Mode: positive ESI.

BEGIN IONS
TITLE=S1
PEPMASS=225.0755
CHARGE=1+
51.0225 149 C4H3+ (loss of C7H10O5)
53.0384 260 C4H5+ (loss of C7H8O5)
55.0173 133 C3H3O+ (loss of C8H10O4)
55.0289 225
65.0388 290 C5H5+ (loss of C6H8O5)
67.0178 262 C4H3O+ (loss of C7H10O4)
67.0538 197 C5H7+ (loss of C6H6O5)
68.9978 410 C3HO2+ (loss of C8H12O3)
71.0493 999 C4H7O+ (loss of C7H6O4)
77.0388 644 C6H5+ (loss of C5H8O5)
79.0540 176 C6H7+ (loss of C5H6O5)
91.0536 271 C7H7+ (loss of C4H6O5)
95.0483 117 C6H7O+ (loss of C5H6O4)
99.0442 207 C5H7O2+ (loss of C6H6O3)
END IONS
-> Likely formula C11H12O5 ([M+H]+, ion C11H13O5+). Eluted at 301 s.
Chance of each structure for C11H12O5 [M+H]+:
- 5% COc1cc(C(=O)CCC(C)=O)oc(=O)c1 (in silico)
- 5% CC(=O)CCC(=O)c1c(O)cc(O)cc1O (in silico)
- 4% 1-(4-hydroxy-6-methyl-2-oxopyran-3-yl)pentane-1,4-dione, CC(=O)CCC(=O)c1c(O)cc(C)oc1=O
- 86% other

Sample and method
Listed for the study as a whole: bacterial community associated with wheatgrass, Agropyron cristatum
MS platform: Agilent iFunnel 6550 Q-ToF LC/MS System
Study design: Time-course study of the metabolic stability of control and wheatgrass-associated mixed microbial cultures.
Material: mixed microbial culture
Study: Metabolic output from Wheatgrass Mixed Microbial Culture
Keywords: stability, MMC
Repository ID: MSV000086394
